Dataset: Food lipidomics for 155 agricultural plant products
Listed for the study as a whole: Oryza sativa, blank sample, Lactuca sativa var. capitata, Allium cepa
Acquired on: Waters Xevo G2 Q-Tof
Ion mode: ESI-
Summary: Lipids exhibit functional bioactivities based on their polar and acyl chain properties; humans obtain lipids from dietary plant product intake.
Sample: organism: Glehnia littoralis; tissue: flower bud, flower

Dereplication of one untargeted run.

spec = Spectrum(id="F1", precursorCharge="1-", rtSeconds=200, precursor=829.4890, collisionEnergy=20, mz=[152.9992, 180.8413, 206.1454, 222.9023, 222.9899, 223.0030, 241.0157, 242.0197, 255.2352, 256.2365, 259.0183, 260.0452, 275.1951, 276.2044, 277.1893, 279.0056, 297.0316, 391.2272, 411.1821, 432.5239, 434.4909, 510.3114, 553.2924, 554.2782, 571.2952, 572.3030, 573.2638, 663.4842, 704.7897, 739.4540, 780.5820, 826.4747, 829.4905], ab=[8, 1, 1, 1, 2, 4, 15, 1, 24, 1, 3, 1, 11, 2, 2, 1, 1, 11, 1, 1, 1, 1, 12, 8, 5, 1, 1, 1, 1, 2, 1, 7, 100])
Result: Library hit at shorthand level: PI 34:4 | C43H75O13P | [M-H]-. Sum composition; the individual chains are not resolved.
Fragment ions: 829.4905 precursor; 739.4540 C40H68O10P- (C3H6O3 lost); 553.2924 C29H46O8P-; 411.1821 C24H27O6-; 279.0056 C12H8O6P-

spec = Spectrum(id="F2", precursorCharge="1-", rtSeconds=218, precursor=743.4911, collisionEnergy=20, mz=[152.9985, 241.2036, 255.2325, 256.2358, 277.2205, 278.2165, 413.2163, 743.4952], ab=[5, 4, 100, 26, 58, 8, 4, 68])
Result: PG 34:3, C40H73O10P, [M-H]- (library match).
Fragment ions: 255.2325 C16H31O2-

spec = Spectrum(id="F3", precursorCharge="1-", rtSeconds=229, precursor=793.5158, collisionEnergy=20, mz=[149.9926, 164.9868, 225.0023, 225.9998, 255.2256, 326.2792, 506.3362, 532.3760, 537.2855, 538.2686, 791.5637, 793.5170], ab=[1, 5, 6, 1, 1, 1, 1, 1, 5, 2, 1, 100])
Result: Composition C41H77O12S-; not identified further. Likely class: Glycerolipids. Estimated probability 0.93.
Fragment ions: 793.5170 precursor; 164.9868 C4H5O5S-

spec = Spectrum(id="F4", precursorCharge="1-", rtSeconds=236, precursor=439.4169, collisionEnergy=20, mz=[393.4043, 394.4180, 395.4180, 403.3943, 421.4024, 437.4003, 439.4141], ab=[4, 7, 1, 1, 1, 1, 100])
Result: Composition C28H55O3-; not identified further. Estimated probability 0.93.
Fragment ions: 439.4141 precursor; 421.4024 C28H53O2- (H2O lost); 403.3943 C28H51O- (2 H2O lost)

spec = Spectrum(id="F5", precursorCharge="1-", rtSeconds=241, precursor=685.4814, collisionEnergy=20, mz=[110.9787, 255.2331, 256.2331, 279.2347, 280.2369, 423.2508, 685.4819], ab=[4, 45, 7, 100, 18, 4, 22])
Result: Lipid *OCC(COP(=O)(O)OC)O* with * = 2 chains, 34:2 in total (C38H71O8P, [M-H]-), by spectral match.
Fragment ions: 685.4819 precursor; 255.2331 C16H31O2-

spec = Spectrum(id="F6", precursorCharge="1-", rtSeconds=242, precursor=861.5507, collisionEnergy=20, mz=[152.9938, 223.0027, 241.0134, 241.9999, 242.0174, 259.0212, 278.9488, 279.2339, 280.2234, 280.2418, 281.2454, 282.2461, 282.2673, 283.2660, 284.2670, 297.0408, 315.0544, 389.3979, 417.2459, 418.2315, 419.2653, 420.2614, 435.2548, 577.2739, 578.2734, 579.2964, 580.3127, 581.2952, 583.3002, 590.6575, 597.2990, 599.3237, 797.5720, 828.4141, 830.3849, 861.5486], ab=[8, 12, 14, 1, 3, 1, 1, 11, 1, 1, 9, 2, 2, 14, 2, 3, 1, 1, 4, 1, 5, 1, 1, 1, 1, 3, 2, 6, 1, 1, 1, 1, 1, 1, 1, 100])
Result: Lipid: PI 36:2 (C45H83O13P, [M-H]-).
Fragment ions: 861.5486 precursor; 579.2964 C27H48O11P-; 577.2739 C27H46O11P-; 419.2653 C21H39O8-; 297.0408 C16H9O6-; 283.2660 C18H35O2-; 279.2339 C18H31O2-; 259.0212 C6H12O9P-

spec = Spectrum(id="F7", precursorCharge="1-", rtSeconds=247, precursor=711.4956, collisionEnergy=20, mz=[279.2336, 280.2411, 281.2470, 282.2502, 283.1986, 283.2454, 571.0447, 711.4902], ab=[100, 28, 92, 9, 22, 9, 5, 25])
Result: C40H72O8P-; most likely C40H73O8P as [M-H]-. No structure assigned. Likely class: Glycerophospholipids. Estimated probability 0.97.
Fragment ions: 711.4902 precursor; 281.2470 C18H33O2-; 279.2336 C18H31O2-
Chance of each structure for C40H73O8P [M-H]-: 0.10 CCCCCC=CCC=CCCCCCCCC(=O)OCC(COP(=O)(O)OC)OC(=O)CCCCCCCC=CCCCCCCCC (in silico); 0.04 CCCCCC=CCC=CCCCCCCCCCC(=O)OC(COC(=O)CCCCCCCC=CCCCCCC)COP(=O)(O)OC; 0.03 CCCCCC=CCC=CCCCCCCCC(=O)OC(COC(=O)CCCCCCCC=CCCCCCCC)COP(=O)(O)OCC; 0.83 not listed

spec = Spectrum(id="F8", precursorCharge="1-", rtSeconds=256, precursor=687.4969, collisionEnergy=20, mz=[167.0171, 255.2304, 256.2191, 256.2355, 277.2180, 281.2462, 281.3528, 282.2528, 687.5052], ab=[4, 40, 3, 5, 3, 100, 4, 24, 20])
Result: *OCC(COP(=O)(O)OC)O* with * = 2 chains, 34:1 in total, C38H73O8P, [M-H]- (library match). Only the total of carbons and double bonds is known.
Fragment ions: 281.2462 C18H33O2-

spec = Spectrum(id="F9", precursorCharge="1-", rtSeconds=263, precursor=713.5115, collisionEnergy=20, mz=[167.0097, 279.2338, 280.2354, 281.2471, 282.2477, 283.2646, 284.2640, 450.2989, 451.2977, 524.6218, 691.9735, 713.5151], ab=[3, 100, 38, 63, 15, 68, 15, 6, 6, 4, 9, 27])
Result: [M-H]- of C40H75O8P. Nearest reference: *OCC(COP(=O)(O)OC)O* with * = 2 chains, 36:2 in total; the fit is partial.
Fragment ions: 713.5151 precursor; 283.2646 C18H35O2-; 281.2471 C18H33O2-; 279.2338 C18H31O2-

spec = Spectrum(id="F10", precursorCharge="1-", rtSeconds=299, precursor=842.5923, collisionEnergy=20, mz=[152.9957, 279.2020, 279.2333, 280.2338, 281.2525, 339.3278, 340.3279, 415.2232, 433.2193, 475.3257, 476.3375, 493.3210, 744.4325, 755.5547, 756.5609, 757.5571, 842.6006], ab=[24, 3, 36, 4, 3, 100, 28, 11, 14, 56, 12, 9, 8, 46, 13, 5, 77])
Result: [M-H]- of PS 18:2_22:0, C46H86NO10P (rule-based lipid annotation).
Fragment ions: 842.6006 precursor; 476.3375 C28H46NO5-; 415.2232 C21H36O6P-; 339.3278 C22H43O2-; 279.2333 C18H31O2-; 152.9957 C3H6O5P-

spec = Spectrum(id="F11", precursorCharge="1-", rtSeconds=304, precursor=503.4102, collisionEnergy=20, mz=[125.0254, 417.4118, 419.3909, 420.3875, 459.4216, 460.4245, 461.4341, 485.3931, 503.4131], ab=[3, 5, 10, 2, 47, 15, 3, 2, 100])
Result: C32H55O4-; most likely C32H56O4 as [M-H]-. No structure assigned. Estimated probability 0.98.
Fragment ions: 503.4131 precursor; 459.4216 C31H55O2- (CO2 lost); 419.3909 C28H51O2- (C4H4O2 lost); 417.4118 C29H53O- (C3H2O3 lost); 125.0254 C6H5O3-
Chance of each structure for C32H56O4 [M-H]-: 0.46 1-(2,4,6-trihydroxyphenyl)hexacosan-1-one, CCCCCCCCCCCCCCCCCCCCCCCCCC(=O)c1c(O)cc(O)cc1O; 0.54 not listed

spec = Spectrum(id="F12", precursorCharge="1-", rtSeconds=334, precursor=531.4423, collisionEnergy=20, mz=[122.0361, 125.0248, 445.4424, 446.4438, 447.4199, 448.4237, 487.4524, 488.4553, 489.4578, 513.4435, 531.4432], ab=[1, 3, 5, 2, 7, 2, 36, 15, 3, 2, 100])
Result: C34H59O4-; most likely C34H60O4 as [M-H]-. No structure assigned. Estimated probability 0.90.
Fragment ions: 531.4432 precursor; 487.4524 C33H59O2- (CO2 lost); 447.4199 C30H55O2- (C4H4O2 lost); 445.4424 C31H57O- (C3H2O3 lost); 125.0248 C6H5O3-
Chance of each structure for C34H60O4 [M-H]-: 0.11 CCCCCCCCCCCCCCCCCCCCCCCCCCCC(=O)c1c(O)cc(O)cc1O (in silico); 0.89 not listed

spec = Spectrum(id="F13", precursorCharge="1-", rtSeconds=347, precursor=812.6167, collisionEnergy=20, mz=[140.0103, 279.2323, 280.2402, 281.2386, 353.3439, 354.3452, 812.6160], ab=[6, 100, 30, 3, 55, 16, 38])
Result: phosphatidylethanolamine; PE 18:2_23:0; C46H88NO8P; [M-H]-.
Fragment ions: 812.6160 precursor; 353.3439 C23H45O2-; 279.2323 C18H31O2-

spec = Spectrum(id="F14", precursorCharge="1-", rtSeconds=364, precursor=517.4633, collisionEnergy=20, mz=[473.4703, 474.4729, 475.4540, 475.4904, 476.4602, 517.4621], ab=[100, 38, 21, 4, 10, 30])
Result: C34H61O3-; most likely C34H62O3 as [M-H]-. No structure assigned. Estimated probability 0.99.
Fragment ions: 517.4621 precursor; 475.4540 C32H59O2- (C2H2O lost); 473.4703 C33H61O- (CO2 lost)
Chance of each structure for C34H62O3 [M-H]-: 0.13 CCCCCCCCCCCCCCCCCCCCCCCCCCCCCc1cc(O)cc(=O)o1 (in silico); 0.03 CCCCCCCCCCCCCCCCCCCCCCCCCCC(C)Cc1cc(O)cc(=O)o1 (in silico); 0.84 not listed
